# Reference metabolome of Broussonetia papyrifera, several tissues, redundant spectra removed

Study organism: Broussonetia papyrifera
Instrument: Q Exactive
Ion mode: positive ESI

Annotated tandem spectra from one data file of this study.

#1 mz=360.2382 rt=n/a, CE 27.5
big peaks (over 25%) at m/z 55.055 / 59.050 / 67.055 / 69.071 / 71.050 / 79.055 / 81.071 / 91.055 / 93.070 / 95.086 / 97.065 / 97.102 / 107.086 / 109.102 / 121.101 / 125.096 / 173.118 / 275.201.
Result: C18H34NO6+; most likely C18H30O6 as [M+NH4]+. No structure assigned. (p = 0.94).
Annotated peaks: 173.118: C9H17O3+ | 125.096: C8H13O+ | 121.101: C9H13+ | 109.102: C8H13+ | 107.086: C8H11+ | 97.102: C7H13+ | 97.065: C6H9O+ | 95.086: C7H11+ | 93.070: C7H9+ | 91.055: C7H7+ | 81.071: C6H9+ | 79.055: C6H7+ | 71.050: C4H7O+ | 69.071: C5H9+ | 67.055: C5H7+ | 59.050: C3H7O+ | 55.055: C4H7+

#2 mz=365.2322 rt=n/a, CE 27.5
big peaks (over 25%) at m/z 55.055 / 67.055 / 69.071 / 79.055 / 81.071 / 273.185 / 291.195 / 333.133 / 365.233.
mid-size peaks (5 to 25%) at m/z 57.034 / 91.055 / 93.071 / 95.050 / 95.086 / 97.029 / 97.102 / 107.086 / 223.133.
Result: Ion formula C21H33O5+; adduct and structure open. (p = 0.99).
Annotated peaks: 365.233: precursor | 291.195: C18H27O3+ | 273.185: C18H25O2+ | 223.133: C13H19O3+ | 107.086: C8H11+ | 97.102: C7H13+ | 97.029: C5H5O2+ | 95.086: C7H11+ | 95.050: C6H7O+ | 93.071: C7H9+ | 91.055: C7H7+ | 81.071: C6H9+ | 79.055: C6H7+ | 69.071: C5H9+ | 67.055: C5H7+ | 57.034: C3H5O+ | 55.055: C4H7+

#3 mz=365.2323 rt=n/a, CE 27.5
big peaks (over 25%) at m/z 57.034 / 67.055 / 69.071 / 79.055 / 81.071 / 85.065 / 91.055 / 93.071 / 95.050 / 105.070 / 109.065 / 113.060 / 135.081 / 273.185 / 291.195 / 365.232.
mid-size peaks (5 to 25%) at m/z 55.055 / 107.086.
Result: Ion formula C21H33O5+; adduct and structure open. (p = 0.99).
Annotated peaks: 365.232: precursor | 273.185: C18H25O2+ | 135.081: C9H11O+ | 113.060: C6H9O2+ | 109.065: C7H9O+ | 107.086: C8H11+ | 105.070: C8H9+ | 95.050: C6H7O+ | 93.071: C7H9+ | 91.055: C7H7+ | 85.065: C5H9O+ | 81.071: C6H9+ | 79.055: C6H7+ | 69.071: C5H9+ | 67.055: C5H7+ | 57.034: C3H5O+ | 55.055: C4H7+

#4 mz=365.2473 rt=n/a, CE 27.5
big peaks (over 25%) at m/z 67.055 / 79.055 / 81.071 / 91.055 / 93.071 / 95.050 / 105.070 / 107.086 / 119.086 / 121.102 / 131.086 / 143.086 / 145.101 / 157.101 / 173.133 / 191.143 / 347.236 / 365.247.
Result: Ion formula C25H33O2+; adduct and structure open. (p = 1.00).
Annotated peaks: 365.247: precursor | 191.143: C13H19O+ | 173.133: C13H17+ | 157.101: C12H13+ | 145.101: C11H13+ | 143.086: C11H11+ | 131.086: C10H11+ | 121.102: C9H13+ | 119.086: C9H11+ | 107.086: C8H11+ | 105.070: C8H9+ | 95.050: C6H7O+ | 93.071: C7H9+ | 91.055: C7H7+ | 81.071: C6H9+ | 79.055: C6H7+ | 67.055: C5H7+

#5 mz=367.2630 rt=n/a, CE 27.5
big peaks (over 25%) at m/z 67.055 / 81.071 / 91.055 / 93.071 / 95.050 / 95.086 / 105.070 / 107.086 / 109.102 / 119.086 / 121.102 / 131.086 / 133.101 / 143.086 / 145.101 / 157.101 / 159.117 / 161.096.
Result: Ion formula C25H35O2+; adduct and structure open. Class: Prenol lipids. (p = 0.99).
Chance of each structure: CC(C=O)=CC=CC=C(C)C=CC=C(C)C=CC1C(C)=CC(O)CC1(C)C as [M+H]+, p=19% | CC(C=O)=CC=CC=C(C)C=CC=C(C)C=CC1(O)C(C)(C)CCCC1(C)O as [M+H-H2O]+, p=8% | something else, p=73%
Annotated peaks: 161.096: C11H13O+ | 159.117: C12H15+ | 157.101: C12H13+ | 145.101: C11H13+ | 143.086: C11H11+ | 133.101: C10H13+ | 131.086: C10H11+ | 121.102: C9H13+ | 119.086: C9H11+ | 109.102: C8H13+ | 107.086: C8H11+ | 105.070: C8H9+ | 95.086: C7H11+ | 95.050: C6H7O+ | 93.071: C7H9+ | 91.055: C7H7+ | 81.071: C6H9+ | 67.055: C5H7+

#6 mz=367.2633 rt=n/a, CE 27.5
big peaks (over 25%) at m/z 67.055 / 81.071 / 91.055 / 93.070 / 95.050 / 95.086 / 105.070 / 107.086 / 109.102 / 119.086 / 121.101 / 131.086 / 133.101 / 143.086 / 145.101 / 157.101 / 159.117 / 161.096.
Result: Ion formula C25H35O2+; adduct and structure open. Class: Prenol lipids. (p = 0.99).
Annotated peaks: 161.096: C11H13O+ | 159.117: C12H15+ | 157.101: C12H13+ | 145.101: C11H13+ | 143.086: C11H11+ | 133.101: C10H13+ | 131.086: C10H11+ | 121.101: C9H13+ | 119.086: C9H11+ | 109.102: C8H13+ | 107.086: C8H11+ | 105.070: C8H9+ | 95.086: C7H11+ | 95.050: C6H7O+ | 93.070: C7H9+ | 91.055: C7H7+ | 81.071: C6H9+ | 67.055: C5H7+

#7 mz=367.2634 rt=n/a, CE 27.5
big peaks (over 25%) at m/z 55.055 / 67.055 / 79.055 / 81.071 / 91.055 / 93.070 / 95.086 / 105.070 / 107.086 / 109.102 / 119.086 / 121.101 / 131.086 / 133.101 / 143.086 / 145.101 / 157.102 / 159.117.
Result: Ion formula C25H35O2+; adduct and structure open. Class: Prenol lipids. (p = 0.99).
Annotated peaks: 159.117: C12H15+ | 157.102: C12H13+ | 145.101: C11H13+ | 143.086: C11H11+ | 133.101: C10H13+ | 131.086: C10H11+ | 121.101: C9H13+ | 119.086: C9H11+ | 109.102: C8H13+ | 107.086: C8H11+ | 105.070: C8H9+ | 95.086: C7H11+ | 93.070: C7H9+ | 91.055: C7H7+ | 81.071: C6H9+ | 79.055: C6H7+ | 67.055: C5H7+ | 55.055: C4H7+

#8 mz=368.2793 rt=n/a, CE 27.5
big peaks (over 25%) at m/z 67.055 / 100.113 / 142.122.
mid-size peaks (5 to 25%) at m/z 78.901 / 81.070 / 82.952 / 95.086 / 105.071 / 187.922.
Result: Ion formula C21H38NO4+; adduct and structure open. (p = 0.98).
Annotated peaks: 142.122: C8H16NO+ | 105.071: C8H9+ | 100.113: C6H14N+ | 95.086: C7H11+ | 81.070: C6H9+ | 67.055: C5H7+

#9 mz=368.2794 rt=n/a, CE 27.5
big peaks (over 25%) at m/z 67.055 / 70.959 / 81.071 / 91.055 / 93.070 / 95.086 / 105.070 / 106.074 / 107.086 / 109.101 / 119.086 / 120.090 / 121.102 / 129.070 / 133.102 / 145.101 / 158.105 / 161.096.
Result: Ion formula C21H38NO4+; adduct and structure open. (p = 1.00).
Chance of each structure for C21H34O4 [M+NH4]+: Tetrahydrocorticosterone, CC12CC(O)C3C(CCC4CC(O)CCC43C)C1CCC2C(=O)CO, p=8% | Isocarbacyclin, CCCCCC(O)C=CC1C(O)CC2C=C(CCCCC(=O)O)CC21, p=3% | something else, p=89%
Annotated peaks: 145.101: C11H13+ | 133.102: C10H13+ | 129.070: C10H9+ | 121.102: C9H13+ | 119.086: C9H11+ | 109.101: C8H13+ | 107.086: C8H11+ | 105.070: C8H9+ | 95.086: C7H11+ | 93.070: C7H9+ | 91.055: C7H7+ | 81.071: C6H9+ | 67.055: C5H7+

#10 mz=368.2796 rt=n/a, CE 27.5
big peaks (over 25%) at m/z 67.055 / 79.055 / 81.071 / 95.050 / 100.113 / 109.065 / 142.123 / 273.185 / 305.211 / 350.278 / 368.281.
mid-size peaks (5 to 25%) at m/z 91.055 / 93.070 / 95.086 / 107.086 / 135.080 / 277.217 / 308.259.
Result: Ion formula C21H38NO4+; adduct and structure open. (p = 0.99).
Annotated peaks: 368.281: precursor | 308.259: C19H34NO2+ | 305.211: C19H29O3+ | 277.217: C18H29O2+ | 273.185: C18H25O2+ | 142.123: C8H16NO+ | 135.080: C9H11O+ | 109.065: C7H9O+ | 107.086: C8H11+ | 100.113: C6H14N+ | 95.086: C7H11+ | 95.050: C6H7O+ | 93.070: C7H9+ | 91.055: C7H7+ | 81.071: C6H9+ | 79.055: C6H7+ | 67.055: C5H7+

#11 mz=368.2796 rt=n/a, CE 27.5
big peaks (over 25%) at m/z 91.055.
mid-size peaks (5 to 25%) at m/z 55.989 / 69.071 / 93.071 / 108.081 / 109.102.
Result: Ion formula C21H38NO4+; adduct and structure open. (p = 0.93).
Annotated peaks: 109.102: C8H13+ | 108.081: C7H10N+ | 93.071: C7H9+ | 91.055: C7H7+ | 69.071: C5H9+

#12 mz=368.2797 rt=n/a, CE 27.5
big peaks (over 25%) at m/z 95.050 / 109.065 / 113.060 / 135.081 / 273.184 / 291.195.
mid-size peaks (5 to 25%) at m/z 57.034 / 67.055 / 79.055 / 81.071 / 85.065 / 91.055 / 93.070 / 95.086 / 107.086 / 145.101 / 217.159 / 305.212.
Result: Ion formula C21H38NO4+; adduct and structure open. (p = 0.99).
Annotated peaks: 305.212: C19H29O3+ | 145.101: C11H13+ | 135.081: C9H11O+ | 113.060: C6H9O2+ | 109.065: C7H9O+ | 107.086: C8H11+ | 95.086: C7H11+ | 95.050: C6H7O+ | 93.070: C7H9+ | 91.055: C7H7+ | 85.065: C5H9O+ | 81.071: C6H9+ | 79.055: C6H7+ | 67.055: C5H7+ | 57.034: C3H5O+

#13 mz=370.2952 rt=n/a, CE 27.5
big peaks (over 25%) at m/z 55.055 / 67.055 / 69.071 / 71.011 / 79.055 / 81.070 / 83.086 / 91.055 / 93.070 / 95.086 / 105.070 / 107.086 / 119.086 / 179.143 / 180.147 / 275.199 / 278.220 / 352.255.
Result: Ion formula C21H40NO4+; adduct and structure open. (p = 0.96).
Annotated peaks: 179.143: C12H19O+ | 119.086: C9H11+ | 107.086: C8H11+ | 105.070: C8H9+ | 95.086: C7H11+ | 93.070: C7H9+ | 91.055: C7H7+ | 83.086: C6H11+ | 81.070: C6H9+ | 79.055: C6H7+ | 69.071: C5H9+ | 67.055: C5H7+ | 55.055: C4H7+

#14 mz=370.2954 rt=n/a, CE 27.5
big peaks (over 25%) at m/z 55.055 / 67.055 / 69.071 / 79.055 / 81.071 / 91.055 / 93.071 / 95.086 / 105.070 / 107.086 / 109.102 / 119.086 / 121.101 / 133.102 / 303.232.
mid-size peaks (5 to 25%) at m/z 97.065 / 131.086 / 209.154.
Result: C21H40NO4+; most likely C21H36O4 as [M+NH4]+. No structure assigned. (p = 0.99).
Annotated peaks: 303.232: C20H31O2+ | 209.154: C13H21O2+ | 133.102: C10H13+ | 131.086: C10H11+ | 121.101: C9H13+ | 119.086: C9H11+ | 109.102: C8H13+ | 107.086: C8H11+ | 105.070: C8H9+ | 97.065: C6H9O+ | 95.086: C7H11+ | 93.071: C7H9+ | 91.055: C7H7+ | 81.071: C6H9+ | 79.055: C6H7+ | 69.071: C5H9+ | 67.055: C5H7+ | 55.055: C4H7+

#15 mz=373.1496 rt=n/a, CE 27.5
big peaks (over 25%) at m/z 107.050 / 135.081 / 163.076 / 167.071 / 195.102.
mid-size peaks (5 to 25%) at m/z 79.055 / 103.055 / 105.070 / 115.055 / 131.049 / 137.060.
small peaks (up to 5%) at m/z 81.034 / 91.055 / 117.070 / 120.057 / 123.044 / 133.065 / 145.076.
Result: C17H25O9+; most likely C17H24O9 as [M+H]+. No structure assigned. (p = 0.75).
Annotated peaks: 195.102: C11H15O3+ | 167.071: C9H11O3+ | 163.076: C10H11O2+ | 137.060: C8H9O2+ | 135.081: C9H11O+ | 131.049: C9H7O+ | 115.055: C9H7+ | 107.050: C7H7O+ | 105.070: C8H9+ | 103.055: C8H7+ | 91.055: C7H7+ | 79.055: C6H7+

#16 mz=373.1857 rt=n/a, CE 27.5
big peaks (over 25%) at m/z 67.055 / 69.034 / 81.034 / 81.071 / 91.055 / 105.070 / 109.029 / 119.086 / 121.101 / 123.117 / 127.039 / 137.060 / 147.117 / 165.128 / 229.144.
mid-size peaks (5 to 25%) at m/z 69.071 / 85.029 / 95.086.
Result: Best ion formula, uncertain: C18H29O8+. (p = 0.81).
Annotated peaks: 229.144: C12H21O4+ | 165.128: C11H17O+ | 147.117: C11H15+ | 137.060: C8H9O2+ | 127.039: C6H7O3+ | 123.117: C9H15+ | 121.101: C9H13+ | 119.086: C9H11+ | 109.029: C6H5O2+ | 105.070: C8H9+ | 95.086: C7H11+ | 91.055: C7H7+ | 85.029: C4H5O2+ | 81.071: C6H9+ | 81.034: C5H5O+ | 69.071: C5H9+ | 69.034: C4H5O+ | 67.055: C5H7+

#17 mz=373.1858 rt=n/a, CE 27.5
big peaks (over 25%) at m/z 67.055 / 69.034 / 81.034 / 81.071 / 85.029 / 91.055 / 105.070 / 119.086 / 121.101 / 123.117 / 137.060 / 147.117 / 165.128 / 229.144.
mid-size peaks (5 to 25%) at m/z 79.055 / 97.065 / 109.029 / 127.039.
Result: Best ion formula, uncertain: C18H29O8+. (p = 0.81).
Annotated peaks: 229.144: C12H21O4+ | 165.128: C11H17O+ | 147.117: C11H15+ | 137.060: C8H9O2+ | 127.039: C6H7O3+ | 123.117: C9H15+ | 121.101: C9H13+ | 119.086: C9H11+ | 109.029: C6H5O2+ | 105.070: C8H9+ | 97.065: C6H9O+ | 91.055: C7H7+ | 85.029: C4H5O2+ | 81.071: C6H9+ | 81.034: C5H5O+ | 79.055: C6H7+ | 69.034: C4H5O+ | 67.055: C5H7+

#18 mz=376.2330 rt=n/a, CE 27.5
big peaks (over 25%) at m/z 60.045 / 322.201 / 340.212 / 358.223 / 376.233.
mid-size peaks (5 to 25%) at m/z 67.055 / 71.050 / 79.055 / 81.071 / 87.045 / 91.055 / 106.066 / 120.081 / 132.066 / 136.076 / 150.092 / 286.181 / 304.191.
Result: C18H34NO7+; most likely C18H33NO7 as [M+H]+. No structure assigned. (p = 0.97).
Annotated peaks: 376.233: precursor | 358.223: C18H32NO6+ | 340.212: C18H30NO5+ | 322.201: C18H28NO4+ | 304.191: C18H26NO3+ | 286.181: C18H24NO2+ | 150.092: C9H12NO+ | 136.076: C8H10NO+ | 132.066: C5H10NO3+ | 120.081: C8H10N+ | 106.066: C7H8N+ | 91.055: C7H7+ | 87.045: C4H7O2+ | 81.071: C6H9+ | 79.055: C6H7+ | 71.050: C4H7O+ | 67.055: C5H7+ | 60.045: C2H6NO+

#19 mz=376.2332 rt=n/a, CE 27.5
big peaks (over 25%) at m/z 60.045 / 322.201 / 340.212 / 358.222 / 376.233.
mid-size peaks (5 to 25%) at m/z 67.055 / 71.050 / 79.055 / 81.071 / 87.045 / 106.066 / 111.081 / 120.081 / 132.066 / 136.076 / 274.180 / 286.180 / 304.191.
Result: C18H34NO7+; most likely C18H33NO7 as [M+H]+. No structure assigned. (p = 0.97).
Annotated peaks: 376.233: precursor | 358.222: C18H32NO6+ | 340.212: C18H30NO5+ | 322.201: C18H28NO4+ | 286.180: C18H24NO2+ | 274.180: C17H24NO2+ | 136.076: C8H10NO+ | 132.066: C5H10NO3+ | 120.081: C8H10N+ | 111.081: C7H11O+ | 106.066: C7H8N+ | 87.045: C4H7O2+ | 81.071: C6H9+ | 79.055: C6H7+ | 71.050: C4H7O+ | 67.055: C5H7+ | 60.045: C2H6NO+

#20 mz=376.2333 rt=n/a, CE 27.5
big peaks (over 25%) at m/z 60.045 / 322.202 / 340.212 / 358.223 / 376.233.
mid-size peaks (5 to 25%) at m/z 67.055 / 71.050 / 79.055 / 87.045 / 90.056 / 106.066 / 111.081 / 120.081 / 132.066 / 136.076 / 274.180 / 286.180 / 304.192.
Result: C18H34NO7+; most likely C18H33NO7 as [M+H]+. No structure assigned. (p = 0.97).
Annotated peaks: 376.233: precursor | 358.223: C18H32NO6+ | 340.212: C18H30NO5+ | 322.202: C18H28NO4+ | 304.192: C18H26NO3+ | 286.180: C18H24NO2+ | 136.076: C8H10NO+ | 132.066: C5H10NO3+ | 120.081: C8H10N+ | 111.081: C7H11O+ | 106.066: C7H8N+ | 90.056: C3H8NO2+ | 87.045: C4H7O2+ | 79.055: C6H7+ | 71.050: C4H7O+ | 67.055: C5H7+ | 60.045: C2H6NO+
